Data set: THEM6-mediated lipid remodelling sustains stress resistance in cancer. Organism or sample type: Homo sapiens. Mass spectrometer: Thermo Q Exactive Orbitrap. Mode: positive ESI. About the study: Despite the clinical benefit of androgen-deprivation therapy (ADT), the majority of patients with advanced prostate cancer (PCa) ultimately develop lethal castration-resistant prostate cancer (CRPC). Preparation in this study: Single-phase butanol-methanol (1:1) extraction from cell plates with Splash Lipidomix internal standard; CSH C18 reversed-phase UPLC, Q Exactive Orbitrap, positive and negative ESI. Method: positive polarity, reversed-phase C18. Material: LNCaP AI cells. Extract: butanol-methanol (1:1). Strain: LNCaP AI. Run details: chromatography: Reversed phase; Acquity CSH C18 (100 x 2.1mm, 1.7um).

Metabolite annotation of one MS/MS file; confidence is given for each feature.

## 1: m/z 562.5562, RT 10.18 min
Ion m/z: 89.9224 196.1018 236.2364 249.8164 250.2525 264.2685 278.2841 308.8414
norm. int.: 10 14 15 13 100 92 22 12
assignment: - - - - [C17H32N+] [C18H34N+] [C19H36N+] -
Assignment: Cer 37:1;O2, C37H73NO3, [M+H-H2O]+; ceramide by its class-specific fragments.

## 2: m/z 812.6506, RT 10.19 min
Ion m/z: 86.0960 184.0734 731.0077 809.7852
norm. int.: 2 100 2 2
assignment: - [C5H15NO4P+] - -
Assignment: Formula only (level 4): ion C47H91NO7P+; adduct uncertain.

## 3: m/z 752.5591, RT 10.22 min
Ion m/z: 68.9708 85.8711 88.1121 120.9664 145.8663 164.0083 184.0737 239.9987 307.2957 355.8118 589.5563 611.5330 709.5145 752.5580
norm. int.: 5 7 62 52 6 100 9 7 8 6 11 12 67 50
assignment: - - [C5H14N+] - - [C2H8NNaO4P+] - - - - [C39H73O3+] - [C39H75NaO7P+ loss of C2H5N] [C41H80NNaO7P+ (precursor)]
Assignment: Composition C41H80NNaO7P+; not identified further. Likely class: Glycerophospholipids.

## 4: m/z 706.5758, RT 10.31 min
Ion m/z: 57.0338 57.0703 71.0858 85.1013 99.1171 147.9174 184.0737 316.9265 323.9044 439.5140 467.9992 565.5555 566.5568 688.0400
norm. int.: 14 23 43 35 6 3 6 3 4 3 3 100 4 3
assignment: [C3H5O+] [C4H9+] [C5H11+] [C6H13+] [C7H15+] - [C5H15NO4P+] - - - - [C37H73O3+] - -
Assignment: Composition C39H81NO7P+; not identified further.

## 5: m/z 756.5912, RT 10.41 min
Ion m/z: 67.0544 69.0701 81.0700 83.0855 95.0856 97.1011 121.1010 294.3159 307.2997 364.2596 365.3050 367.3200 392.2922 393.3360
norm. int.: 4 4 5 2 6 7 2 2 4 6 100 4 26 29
assignment: [C5H7+] [C5H9+] [C6H9+] - [C7H11+] [C7H13+] - - [C21H39O+] - [C23H41O3+] [C23H43O3+] [C20H43NO4P+] [C25H45O3+]
Assignment: Composition C43H83NO7P+; not identified further. Likely class: Glycerophospholipids.

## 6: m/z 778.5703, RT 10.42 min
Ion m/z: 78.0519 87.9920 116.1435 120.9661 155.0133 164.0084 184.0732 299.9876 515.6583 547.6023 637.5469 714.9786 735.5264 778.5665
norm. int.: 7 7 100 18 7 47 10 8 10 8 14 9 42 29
assignment: - - [C7H18N+] - - [C2H8NNaO4P+] - - - - - - - [C43H82NNaO7P+ (precursor)]
Assignment: Composition C43H82NNaO7P+; not identified further. Another ion of the same compound would help confirm this.

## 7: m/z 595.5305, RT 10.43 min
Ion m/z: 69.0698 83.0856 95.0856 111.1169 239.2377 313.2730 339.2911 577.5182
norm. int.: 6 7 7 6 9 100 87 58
assignment: [C5H9+] [C6H11+] [C7H11+] [C8H15+] [C16H31O+] [C19H37O3+] [C21H39O3+] [C37H69O4+ loss of H2O]
Assignment: Tentative composition C37H71O5+.

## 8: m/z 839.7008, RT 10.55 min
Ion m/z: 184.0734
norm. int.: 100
assignment: [C5H15NO4P+]
Assignment: Ion C49H96N2O6P+, likely [M+H]+ of C49H95N2O6P; structure open.

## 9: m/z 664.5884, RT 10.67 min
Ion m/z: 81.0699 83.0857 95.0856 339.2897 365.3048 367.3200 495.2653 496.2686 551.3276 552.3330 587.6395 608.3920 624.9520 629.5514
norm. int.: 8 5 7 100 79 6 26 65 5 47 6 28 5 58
assignment: [C6H9+] [C6H11+] [C7H11+] [C21H39O3+] [C23H41O3+] [C23H43O3+] - - - - - - - [C41H73O4+ loss of H2O + NH3]
Assignment: Fragments are those of a diacylglycerol. Mass fits DG 18:1_20:2, C41H74O5, as [M+NH4]+.

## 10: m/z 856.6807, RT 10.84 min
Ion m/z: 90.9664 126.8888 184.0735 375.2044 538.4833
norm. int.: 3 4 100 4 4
assignment: - - [C5H15NO4P+] - -
Assignment: Composition C49H95NO8P+; not identified further.

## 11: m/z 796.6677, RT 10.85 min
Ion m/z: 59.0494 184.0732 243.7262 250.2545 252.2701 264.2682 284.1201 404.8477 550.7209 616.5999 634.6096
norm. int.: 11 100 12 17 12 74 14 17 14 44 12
assignment: [C3H7O+] - - - - [C18H34N+] - - - - -
Assignment: hexosylceramide; HexCer 18:1;O2/23:1; C47H89NO8; [M+H]+.

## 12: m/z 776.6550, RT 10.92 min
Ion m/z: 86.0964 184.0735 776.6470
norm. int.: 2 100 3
assignment: - [C5H15NO4P+] [C44H91NO7P+ (precursor)]
Assignment: Ion C44H91NO7P+, likely [M+H]+ of C44H90NO7P; structure open.

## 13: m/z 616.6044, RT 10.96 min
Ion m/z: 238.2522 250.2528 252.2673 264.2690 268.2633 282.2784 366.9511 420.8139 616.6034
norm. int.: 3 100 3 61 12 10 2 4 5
assignment: - [C17H32N+] - [C18H34N+] [C17H34NO+] [C18H36NO+] - - [C41H78NO2+ (precursor)]
Assignment: Composition C41H78NO2+; not identified further. Likely class: Sphingolipids.

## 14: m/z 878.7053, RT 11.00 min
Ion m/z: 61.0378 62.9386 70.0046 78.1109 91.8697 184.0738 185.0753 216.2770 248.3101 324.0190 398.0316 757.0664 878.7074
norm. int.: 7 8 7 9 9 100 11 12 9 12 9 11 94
assignment: - - - - - [C5H15NO4P+] - - - - - - [C52H97NO7P+ (precursor)]
Assignment: [M+H]+ of PC O-44:5, C52H96NO7P (rule-based lipid annotation).

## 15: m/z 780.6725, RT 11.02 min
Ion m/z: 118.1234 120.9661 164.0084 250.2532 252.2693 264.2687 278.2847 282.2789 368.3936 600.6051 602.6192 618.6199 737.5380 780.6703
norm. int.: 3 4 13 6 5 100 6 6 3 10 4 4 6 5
assignment: - - - [C17H32N+] [C17H34N+] [C18H34N+] [C19H36N+] [C18H36NO+] - - - - - [C47H90NO7+ (precursor)]
Assignment: Ion C47H90NO7+, likely [M+H-H2O]+ of C47H91NO8; structure open.

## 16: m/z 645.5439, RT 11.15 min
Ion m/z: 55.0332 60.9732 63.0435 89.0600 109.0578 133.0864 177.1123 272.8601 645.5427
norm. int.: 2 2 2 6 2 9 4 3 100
assignment: - - [C2H7O2+] - - - - - [C39H74NaO5+ (precursor)]
Assignment: Tentative composition C39H74NaO5+.

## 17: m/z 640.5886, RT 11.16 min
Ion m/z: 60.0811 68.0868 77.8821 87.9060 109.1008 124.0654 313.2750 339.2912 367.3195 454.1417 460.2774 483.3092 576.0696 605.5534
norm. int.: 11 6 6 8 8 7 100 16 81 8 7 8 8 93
assignment: - - - - [C8H13+] - [C19H37O3+] [C21H39O3+] [C23H43O3+] - - - - [C39H73O4+ loss of H2O + NH3]
Assignment: Composition C39H78NO5+; not identified further. Likely class: Glycerolipids.

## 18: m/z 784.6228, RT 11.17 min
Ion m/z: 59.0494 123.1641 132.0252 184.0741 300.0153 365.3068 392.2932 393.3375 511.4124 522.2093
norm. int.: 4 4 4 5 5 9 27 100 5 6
assignment: [C3H7O+] - - [C5H15NO4P+] - [C23H41O3+] [C20H43NO4P+] [C25H45O3+] [C27H60O6P+] -
Assignment: Composition C45H87NO7P+; not identified further. Likely class: Glycerophospholipids.

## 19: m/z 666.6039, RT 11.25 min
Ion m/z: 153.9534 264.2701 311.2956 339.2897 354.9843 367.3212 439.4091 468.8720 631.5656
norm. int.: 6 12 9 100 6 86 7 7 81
assignment: - - [C20H39O2+] [C21H39O3+] - [C23H43O3+] - - [C41H75O4+ loss of H2O + NH3]
Assignment: Fragments are those of a diacylglycerol. Mass fits DG 18:1_20:1, C41H76O5, as [M+NH4]+.

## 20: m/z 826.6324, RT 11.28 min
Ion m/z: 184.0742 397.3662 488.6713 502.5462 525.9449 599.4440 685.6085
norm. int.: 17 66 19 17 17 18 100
assignment: [C5H15NO4P+] [C25H49O3+] - - - [C34H64O6P+] -
Assignment: Composition C47H89NO8P+; not identified further. Likely class: Glycerophospholipids.

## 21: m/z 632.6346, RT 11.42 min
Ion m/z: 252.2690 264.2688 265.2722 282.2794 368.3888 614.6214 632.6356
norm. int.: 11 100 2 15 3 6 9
assignment: [C17H34N+] [C18H34N+] - [C18H36NO+] - [C42H80NO+ loss of H2O] [C42H82NO2+ (precursor)]
Assignment: Composition C42H82NO2+; not identified further. Likely class: Sphingolipids.

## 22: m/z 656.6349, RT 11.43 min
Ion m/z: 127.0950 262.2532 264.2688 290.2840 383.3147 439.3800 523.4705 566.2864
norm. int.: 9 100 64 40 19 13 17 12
assignment: - [C18H32N+] [C18H34N+] [C20H36N+] - - - -
Assignment: Cer 44:3;O2, C44H83NO3, [M+H-H2O]+; ceramide by its class-specific fragments.

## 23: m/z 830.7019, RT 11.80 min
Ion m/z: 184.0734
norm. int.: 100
assignment: [C5H15NO4P+]
Assignment: [M+H]+ of PC O-40:1, C48H96NO7P.

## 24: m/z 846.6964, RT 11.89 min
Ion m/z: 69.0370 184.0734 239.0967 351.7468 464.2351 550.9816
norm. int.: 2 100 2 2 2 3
assignment: - [C5H15NO4P+] - - - -
Assignment: Fragments are those of a phosphatidylcholine. Mass fits PC 40:0, C48H96NO8P, as [M+H]+. Sum composition; the individual chains are not resolved.

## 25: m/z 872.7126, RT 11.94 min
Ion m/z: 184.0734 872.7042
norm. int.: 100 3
assignment: [C5H15NO4P+] [C50H99NO8P+ (precursor)]
Assignment: Ion C50H99NO8P+, likely [M+H]+ of C50H98NO8P; structure open. Likely class: Glycerophospholipids.

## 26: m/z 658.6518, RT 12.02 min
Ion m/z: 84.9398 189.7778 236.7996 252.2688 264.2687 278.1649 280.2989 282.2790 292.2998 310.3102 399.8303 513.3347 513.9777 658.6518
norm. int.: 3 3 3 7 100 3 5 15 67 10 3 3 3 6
assignment: - - - [C17H34N+] [C18H34N+] - [C19H38N+] [C18H36NO+] [C20H38N+] [C20H40NO+] - - - [C44H84NO2+ (precursor)]
Assignment: Composition C44H84NO2+; not identified further.

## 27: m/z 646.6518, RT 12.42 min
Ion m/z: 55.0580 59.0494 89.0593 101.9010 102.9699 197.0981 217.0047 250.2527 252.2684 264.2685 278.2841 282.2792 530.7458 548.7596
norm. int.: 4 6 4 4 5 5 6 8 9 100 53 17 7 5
assignment: - [C3H7O+] - - - - - [C17H32N+] [C17H34N+] [C18H34N+] [C19H36N+] [C18H36NO+] - -
Assignment: Cer 43:1;O2, C43H85NO3, [M+H-H2O]+; ceramide by its class-specific fragments.

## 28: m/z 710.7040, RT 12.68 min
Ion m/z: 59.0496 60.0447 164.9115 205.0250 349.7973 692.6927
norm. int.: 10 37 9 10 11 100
assignment: [C3H7O+] [C2H6NO+] - - - [C45H90NO3+ loss of H2O]
Assignment: [M+H]+ of Cer 45:0;O3, C45H91NO4.

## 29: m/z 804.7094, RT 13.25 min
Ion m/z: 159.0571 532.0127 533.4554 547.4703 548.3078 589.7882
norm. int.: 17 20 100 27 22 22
assignment: - - [C34H61O4+] [C35H63O4+] - -
Assignment: Lipid: TG 47:3 (C50H90O6, [M+NH4]+). Only the total of carbons and double bonds is known.

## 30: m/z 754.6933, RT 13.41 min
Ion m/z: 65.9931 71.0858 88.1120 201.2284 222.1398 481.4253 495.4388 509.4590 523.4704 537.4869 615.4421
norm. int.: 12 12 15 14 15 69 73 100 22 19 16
assignment: - [C5H11+] - - [C17H18+•] [C30H57O4+] - [C32H61O4+] [C33H63O4+] [C34H65O4+] -
Assignment: Composition C46H92NO6+; not identified further.

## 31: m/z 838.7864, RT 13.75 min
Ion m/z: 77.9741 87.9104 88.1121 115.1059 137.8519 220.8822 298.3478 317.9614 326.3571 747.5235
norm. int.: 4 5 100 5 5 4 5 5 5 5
assignment: - - - - - - [C20H44N+] - - -
Assignment: Composition C52H104NO6+; not identified further.

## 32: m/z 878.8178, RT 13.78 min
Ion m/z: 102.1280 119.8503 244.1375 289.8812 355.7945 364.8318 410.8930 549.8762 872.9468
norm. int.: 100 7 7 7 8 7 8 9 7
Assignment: Composition C55H108NO6+; not identified further.

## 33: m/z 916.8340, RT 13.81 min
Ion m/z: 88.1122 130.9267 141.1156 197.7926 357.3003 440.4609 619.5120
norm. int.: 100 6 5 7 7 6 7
assignment: - - - - [C21H41O4+] - -
Assignment: Composition C58H110NO6+; not identified further.
